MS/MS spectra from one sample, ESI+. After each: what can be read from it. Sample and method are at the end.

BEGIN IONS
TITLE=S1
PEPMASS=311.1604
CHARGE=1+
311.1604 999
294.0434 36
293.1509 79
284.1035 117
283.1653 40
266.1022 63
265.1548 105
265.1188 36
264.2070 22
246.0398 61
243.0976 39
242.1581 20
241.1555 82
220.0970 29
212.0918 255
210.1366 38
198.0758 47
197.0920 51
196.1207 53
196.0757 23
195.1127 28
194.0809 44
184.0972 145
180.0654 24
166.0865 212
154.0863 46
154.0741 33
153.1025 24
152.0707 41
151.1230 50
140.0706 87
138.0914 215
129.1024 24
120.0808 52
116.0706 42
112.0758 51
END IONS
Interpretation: Tentative composition C15H23N2O5+. RT 2.7 min.
Annotated peaks: m/z 112.0758 C6H10NO+ | m/z 116.0706 C5H10NO2+ | m/z 120.0808 C8H10N+ | m/z 129.1024 C6H13N2O+ | m/z 138.0914 C8H12NO+ | m/z 140.0706 C7H10NO2+ | m/z 151.1230 C9H15N2+ | m/z 152.0707 C8H10NO2+ | m/z 153.1025 C8H13N2O+ | m/z 154.0741 C7H10N2O2+• | m/z 154.0863 C8H12NO2+ | m/z 166.0865 C9H12NO2+ | m/z 180.0654 C9H10NO3+ | m/z 184.0972 C9H14NO3+ | m/z 194.0809 C10H12NO3+ | m/z 195.1127 C10H15N2O2+ | m/z 196.0757 C13H10NO+ | m/z 196.1207 C10H16N2O2+• | m/z 197.0920 C9H13N2O3+ | m/z 198.0758 C9H12NO4+ | m/z 210.1366 C11H18N2O2+• | m/z 212.0918 C10H14NO4+ (loss of C5H9NO) | m/z 220.0970 C12H14NO3+ (loss of C3H9NO2) | m/z 241.1555 C12H21N2O3+ (loss of C3H2O2) | m/z 243.0976 C10H15N2O5+ (loss of C5H8) | m/z 265.1188 C13H17N2O4+ (loss of C2H6O) | m/z 265.1548 C14H21N2O3+ (loss of CH2O2) | m/z 266.1022 C13H16NO5+ (loss of C2H7N) | m/z 283.1653 C14H23N2O4+ (loss of CO) | m/z 293.1509 C15H21N2O4+ (loss of H2O) | m/z 311.1604 precursor

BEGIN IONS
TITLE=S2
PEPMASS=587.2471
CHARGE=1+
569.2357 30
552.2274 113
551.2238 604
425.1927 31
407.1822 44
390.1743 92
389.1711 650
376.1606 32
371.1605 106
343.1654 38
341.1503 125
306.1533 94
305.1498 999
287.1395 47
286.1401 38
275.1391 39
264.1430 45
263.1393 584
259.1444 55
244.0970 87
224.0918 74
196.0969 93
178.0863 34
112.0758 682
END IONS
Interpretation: C26H39N2O13+; most likely C26H38N2O13 as [M+H]+. No structure assigned. RT 2.7 min.
Annotated peaks: m/z 112.0758 C6H10NO+ | m/z 196.0969 C10H14NO3+ | m/z 224.0918 C11H14NO4+ | m/z 244.0970 C14H14NO3+ | m/z 259.1444 C15H19N2O2+ | m/z 263.1393 C14H19N2O3+ | m/z 287.1395 C16H19N2O3+ | m/z 305.1498 C16H21N2O4+ | m/z 389.1711 C20H25N2O6+ | m/z 407.1822 C20H27N2O7+ | m/z 551.2238 C26H35N2O11+ (loss of 2 H2O)

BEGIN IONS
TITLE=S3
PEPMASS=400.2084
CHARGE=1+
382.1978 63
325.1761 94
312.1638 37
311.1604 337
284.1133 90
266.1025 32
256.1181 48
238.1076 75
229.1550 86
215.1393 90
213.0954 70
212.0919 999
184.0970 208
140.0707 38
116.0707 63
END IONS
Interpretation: C18H30N3O7+; most likely C18H29N3O7 as [M+H]+. No structure assigned. RT 2.7 min.
Annotated peaks: m/z 116.0707 C5H10NO2+ | m/z 184.0970 C9H14NO3+ | m/z 212.0919 C10H14NO4+ | m/z 215.1393 C10H19N2O3+ | m/z 229.1550 C11H21N2O3+ | m/z 238.1076 C12H16NO4+ | m/z 256.1181 C12H18NO5+ | m/z 284.1133 C13H18NO6+ | m/z 311.1604 C15H23N2O5+ (loss of C3H7NO2) | m/z 325.1761 C16H25N2O5+ (loss of C2H5NO2) | m/z 382.1978 C18H28N3O6+ (loss of H2O)

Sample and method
Source: Streptomyces mirabilis
MS platform: Q Exactive
Preparation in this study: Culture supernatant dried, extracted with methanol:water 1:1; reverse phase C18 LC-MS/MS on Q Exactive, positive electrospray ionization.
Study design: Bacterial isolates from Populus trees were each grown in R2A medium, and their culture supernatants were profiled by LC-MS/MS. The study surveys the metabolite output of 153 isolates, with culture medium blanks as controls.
Extract: methanol-water (1:1)
Strain: Streptomyces mirabilis
Medium: R2A
Method: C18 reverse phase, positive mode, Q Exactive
Material: culture supernatant
Study: Populus trees 153 microbial isolates
